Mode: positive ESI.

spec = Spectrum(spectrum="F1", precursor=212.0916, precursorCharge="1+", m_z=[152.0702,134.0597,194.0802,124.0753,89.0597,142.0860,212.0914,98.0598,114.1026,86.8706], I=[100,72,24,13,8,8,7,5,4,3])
Likely formula C10H13NO4 ([M+H]+, ion C10H14NO4+). (p = 0.95). Observed at 40 s.
Possible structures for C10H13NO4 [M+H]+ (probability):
  CC(=O)OCc1c(CO)cnc(C)c1O 0.08
  CC(=O)OCc1cnc(C)c(O)c1CO (in silico) 0.03
  other 0.89

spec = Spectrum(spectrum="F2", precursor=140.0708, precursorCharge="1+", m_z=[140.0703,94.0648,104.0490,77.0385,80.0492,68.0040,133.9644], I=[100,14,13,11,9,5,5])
Likely formula C7H9NO2 ([M+H]+, ion C7H10NO2+). (p = 0.99). Observed at 47 s.
Possible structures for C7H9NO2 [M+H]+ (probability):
  metipirox, Cc1cc(C)n(O)c(=O)c1 0.30
  2-(Hydroxymethyl)-6-methylpyridin-3-ol, Cc1ccc(O)c(CO)n1 0.07
  other 0.63

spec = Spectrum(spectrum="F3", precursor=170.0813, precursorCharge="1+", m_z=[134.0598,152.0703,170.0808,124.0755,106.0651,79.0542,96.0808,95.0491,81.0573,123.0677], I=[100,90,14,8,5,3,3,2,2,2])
Assigned ions: 152.0703 C8H10NO2+, 134.0598 C8H8NO+. pyridoxine, C8H11NO3, [M+H]+, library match (level 2). SMILES Cc1ncc(CO)c(CO)c1O. Class: Pyridines and derivatives. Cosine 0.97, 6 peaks. Observed at 48 s.

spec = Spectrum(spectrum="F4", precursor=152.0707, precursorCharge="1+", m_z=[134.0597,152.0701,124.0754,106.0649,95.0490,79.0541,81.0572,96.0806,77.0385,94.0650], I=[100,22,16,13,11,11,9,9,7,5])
Ion formula C8H10NO2+; adduct and structure open. (p = 1.00) Possibly an in-source product of F3. Observed at 48 s.

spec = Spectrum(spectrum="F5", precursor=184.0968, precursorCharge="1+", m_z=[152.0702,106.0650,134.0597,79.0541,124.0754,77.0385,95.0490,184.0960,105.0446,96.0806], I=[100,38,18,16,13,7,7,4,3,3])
Assigned ions: 152.0702 C8H10NO2+, 134.0597 C8H8NO+, 106.0650 C7H8N+. Likely formula C9H13NO3 ([M+H]+, ion C9H14NO3+). Class: Pyridines and derivatives. (p = 1.00). Observed at 50 s.
Possible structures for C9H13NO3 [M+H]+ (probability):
  Ginkgotoxin, COCc1c(CO)cnc(C)c1O 0.19
  other 0.81

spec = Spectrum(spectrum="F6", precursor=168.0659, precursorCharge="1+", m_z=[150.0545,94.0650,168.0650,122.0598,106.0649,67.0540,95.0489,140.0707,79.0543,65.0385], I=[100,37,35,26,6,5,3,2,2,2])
Ion formula C8H10NO3+; adduct and structure open. Class: Pyridines and derivatives. (p = 1.00). Observed at 52 s.

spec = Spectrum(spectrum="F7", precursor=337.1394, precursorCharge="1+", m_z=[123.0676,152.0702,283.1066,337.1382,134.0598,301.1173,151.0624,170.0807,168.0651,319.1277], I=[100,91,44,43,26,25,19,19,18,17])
Peaks explained: 301.1173 C16H17N2O4+, 283.1066 C16H15N2O3+, 152.0702 C8H10NO2+, 134.0598 C8H8NO+. Likely formula C16H20N2O6 ([M+H]+, ion C16H21N2O6+). Class: Pyridines and derivatives. (p = 0.98). Observed at 53 s.

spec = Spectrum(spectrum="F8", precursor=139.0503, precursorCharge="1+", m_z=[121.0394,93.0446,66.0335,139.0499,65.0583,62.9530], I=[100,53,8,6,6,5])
Likely formula C6H6N2O2 ([M+H]+, ion C6H7N2O2+). (p = 0.98). Observed at 57 s.
Possible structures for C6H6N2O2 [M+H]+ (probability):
  Urocanic acid, O=C(O)C=Cc1cnc[nH]1 0.36
  2-aminonicotinic acid, Nc1ncccc1C(=O)O 0.04
  other 0.60

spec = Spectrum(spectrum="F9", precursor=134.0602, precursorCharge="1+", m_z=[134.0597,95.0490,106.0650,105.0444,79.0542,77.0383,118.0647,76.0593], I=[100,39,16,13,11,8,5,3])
Ion formula C8H8NO+; adduct and structure open. (p = 1.00). Observed at 58 s.

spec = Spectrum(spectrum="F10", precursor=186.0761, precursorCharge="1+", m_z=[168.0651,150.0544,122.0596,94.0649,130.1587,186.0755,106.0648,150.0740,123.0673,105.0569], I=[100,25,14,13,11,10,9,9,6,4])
Likely formula C8H11NO4 ([M+H]+, ion C8H12NO4+). Class: Pyridines and derivatives. (p = 0.93). Observed at 90 s.
Possible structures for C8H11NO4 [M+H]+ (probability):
  4,5-bis(hydroxymethyl)-2-methyl-1-oxidopyridin-1-ium-3-ol, Cc1c(O)c(CO)c(CO)c[n+]1[O-] 0.32
  2,4,5-tris(hydroxymethyl)pyridin-3-ol, OCc1cnc(CO)c(O)c1CO 0.10
  Cc1ncc(CO)c(C(O)O)c1O (in silico) 0.03
  other 0.55

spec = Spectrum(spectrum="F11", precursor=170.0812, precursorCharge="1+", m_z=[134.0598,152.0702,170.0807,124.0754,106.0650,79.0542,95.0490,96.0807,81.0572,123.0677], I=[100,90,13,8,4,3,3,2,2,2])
Peaks explained: 152.0702 C8H10NO2+, 134.0598 C8H8NO+, 124.0754 C7H10NO+, 106.0650 C7H8N+. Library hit: pyridoxine; C8H11NO3; [M+H]+; Cc1ncc(CO)c(CO)c1O. (Pyridines and derivatives). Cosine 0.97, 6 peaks. Observed at 92 s.

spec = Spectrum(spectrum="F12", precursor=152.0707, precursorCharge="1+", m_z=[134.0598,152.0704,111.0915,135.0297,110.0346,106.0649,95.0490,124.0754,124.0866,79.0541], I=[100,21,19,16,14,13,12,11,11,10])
Ion formula C8H10NO2+; adduct and structure open. (p = 1.00). Observed at 92 s.

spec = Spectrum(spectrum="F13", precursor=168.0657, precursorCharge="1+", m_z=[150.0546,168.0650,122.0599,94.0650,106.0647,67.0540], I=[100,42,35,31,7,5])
Fragment formulas: 150.0546 C8H8NO2+, 122.0599 C7H8NO+, 106.0647 C7H8N+, 94.0650 C6H8N+, 67.0540 C5H7+. Ion formula C8H10NO3+; adduct and structure open. Class: Pyridines and derivatives. (p = 1.00). Observed at 94 s.

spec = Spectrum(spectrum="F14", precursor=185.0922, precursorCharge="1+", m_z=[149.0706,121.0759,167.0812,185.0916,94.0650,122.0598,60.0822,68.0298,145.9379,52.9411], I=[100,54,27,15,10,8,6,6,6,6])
Likely formula C8H12N2O3 ([M+H]+, ion C8H13N2O3+). (p = 0.97). Observed at 104 s.

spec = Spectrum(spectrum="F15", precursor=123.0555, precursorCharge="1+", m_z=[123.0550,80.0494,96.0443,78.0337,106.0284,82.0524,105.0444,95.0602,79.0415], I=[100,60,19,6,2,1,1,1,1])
Best structure, with high confidence: Nicotinamide, NC(=O)c1cccnc1 (C6H6N2O, [M+H]+). Class: Pyridines and derivatives. (p = 0.90). Observed at 107 s.
Possible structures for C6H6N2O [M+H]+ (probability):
  Nicotinamide, NC(=O)c1cccnc1 0.90
  other 0.10

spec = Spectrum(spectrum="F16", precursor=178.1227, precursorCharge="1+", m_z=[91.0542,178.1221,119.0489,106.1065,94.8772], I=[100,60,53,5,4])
Ion formula C11H16NO+; adduct and structure open. (p = 1.00). Observed at 115 s.

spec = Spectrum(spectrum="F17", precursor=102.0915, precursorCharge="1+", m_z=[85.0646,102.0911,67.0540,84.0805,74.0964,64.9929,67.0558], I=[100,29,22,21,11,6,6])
Fragments: 85.0646 C5H9O+, 84.0805 C5H10N+, 74.0964 C4H12N+, 67.0540 C5H7+. Ion formula C5H12NO+; adduct and structure open. (p = 1.00). Observed at 127 s.

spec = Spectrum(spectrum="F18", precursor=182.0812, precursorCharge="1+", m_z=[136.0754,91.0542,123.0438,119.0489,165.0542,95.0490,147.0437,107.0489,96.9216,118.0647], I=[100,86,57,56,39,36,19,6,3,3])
[M+H]+, C9H11NO3, Oc1ccc(CC(N)C(=O)O)cc1, Tyrosine [level 2]. Belongs to Organic acids and derivatives > Carboxylic acids and derivatives. Observed at 159 s.

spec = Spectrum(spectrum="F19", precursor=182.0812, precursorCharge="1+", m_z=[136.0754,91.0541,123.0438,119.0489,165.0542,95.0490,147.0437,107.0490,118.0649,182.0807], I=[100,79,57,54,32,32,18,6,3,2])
Neutral formula C9H11NO3 ([M+H]+); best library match Tyrosine, SMILES NC(Cc1ccc(O)cc1)C(=O)O. Class: Organic acids and derivatives > Carboxylic acids and derivatives. Observed at 196 s.

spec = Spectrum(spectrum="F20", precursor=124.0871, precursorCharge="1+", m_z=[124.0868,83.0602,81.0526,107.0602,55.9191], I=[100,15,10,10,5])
Ion formula C6H10N3+; adduct and structure open. (p = 1.00). Observed at 263 s.

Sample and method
Acquired on: Thermo Fusion
Run details: material: metabolite standards; run type: standard; method: positive ion mode
Project: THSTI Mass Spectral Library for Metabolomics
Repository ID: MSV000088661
